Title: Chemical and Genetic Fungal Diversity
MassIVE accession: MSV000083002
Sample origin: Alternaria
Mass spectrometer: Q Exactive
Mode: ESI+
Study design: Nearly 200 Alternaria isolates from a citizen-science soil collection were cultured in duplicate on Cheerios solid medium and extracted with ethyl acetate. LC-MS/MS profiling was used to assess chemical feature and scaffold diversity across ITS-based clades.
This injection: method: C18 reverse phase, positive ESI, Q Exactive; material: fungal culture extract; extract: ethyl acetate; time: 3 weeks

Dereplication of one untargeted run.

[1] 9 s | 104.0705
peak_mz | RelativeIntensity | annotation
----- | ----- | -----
58.0290 | 14.8 | C2H4NO+ (C2H6O lost)
58.0653 | 100.0 | C3H8N+ (CH2O2 lost)
59.0606 | 20.3 | 
60.0446 | 21.4 | C2H6NO+ (C2H4O lost)
61.0398 | 77.2 | 
62.0239 | 11.4 | CH4NO2+ (C3H6 lost)
72.0443 | 12.7 | C3H6NO+ (CH4O lost)
74.0600 | 5.7 | C3H8NO+ (CH2O lost)
86.0599 | 12.4 | C4H8NO+ (H2O lost)
95.0490 | 10.9 | 
104.0705 | 25.6 | C4H10NO2+ precursor
Best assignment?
C4H10NO2+; most likely C4H9NO2 as [M+H]+. No structure assigned. (p = 0.96)

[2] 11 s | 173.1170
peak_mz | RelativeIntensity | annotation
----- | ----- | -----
55.0546 | 13.6 | C4H7+
57.0336 | 7.8 | C3H5O+
57.0701 | 19.0 | C4H9+
60.0447 | 4.7 | 
67.0543 | 68.6 | C5H7+
69.0335 | 9.2 | C4H5O+
69.0698 | 16.0 | C5H9+
70.0732 | 4.1 | 
71.0492 | 11.5 | C4H7O+
71.0856 | 10.3 | C5H11+
81.0698 | 17.7 | C6H9+ (C3H8O3 lost)
83.0855 | 13.0 | C6H11+ (C3H6O3 lost)
85.0283 | 13.3 | C4H5O2+ (C5H12O lost)
85.0646 | 13.3 | C5H9O+ (C4H8O2 lost)
89.0708 | 8.4 | 
93.0700 | 9.8 | C7H9+ (C2H8O3 lost)
95.0854 | 46.3 | C7H11+ (C2H6O3 lost)
97.0645 | 4.1 | C6H9O+ (C3H8O2 lost)
99.0441 | 5.3 | C5H7O2+ (C4H10O lost)
99.0803 | 11.4 | C6H11O+ (C3H6O2 lost)
109.0648 | 10.6 | C7H9O+ (C2H8O2 lost)
109.1010 | 100.0 | C8H13+ (CH2O2 + H2O lost)
110.1048 | 4.1 | 
113.0595 | 9.9 | C6H9O2+ (C3H8O lost)
113.0959 | 10.9 | C7H13O+ (C2H4O2 lost)
116.0702 | 4.6 | 
119.0854 | 9.7 | C9H11+ (3 H2O lost)
127.0391 | 12.7 | 
127.0751 | 5.1 | C7H11O2+ (C2H6O lost)
137.0594 | 8.6 | 
137.0960 | 15.2 | C9H13O+ (2 H2O lost)
145.0645 | 4.3 | 
149.9611 | 15.6 | 
155.0701 | 10.6 | 
155.1066 | 12.9 | C9H15O2+ (H2O lost)
173.1171 | 14.4 | C9H17O3+ precursor
What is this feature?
Ion formula C9H17O3+; adduct and structure open. (p = 1.00)

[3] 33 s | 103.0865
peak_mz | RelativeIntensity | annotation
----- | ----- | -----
57.0701 | 33.5 | 
58.0289 | 7.0 | C2H4NO+ (C2H7N lost)
58.0653 | 72.8 | C3H8N+ (CH3NO lost)
60.0446 | 43.1 | C2H6NO+ (C2H5N lost)
60.0558 | 81.2 | 
61.0286 | 14.8 | 
61.0398 | 30.3 | 
61.0479 | 7.4 | 
72.0444 | 100.0 | C3H6NO+ (CH5N lost)
74.0600 | 16.9 | C3H8NO+ (CH3N lost)
74.0963 | 18.0 | 
84.0807 | 10.8 | 
85.0282 | 5.7 | 
85.0646 | 10.8 | 
86.0349 | 16.1 | 
86.0600 | 5.8 | C4H8NO+ (NH3 lost)
103.0866 | 22.2 | C4H11N2O+ precursor
What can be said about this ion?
C4H11N2O+; most likely C4H10N2O as [M+H]+. No structure assigned. (p = 0.94)
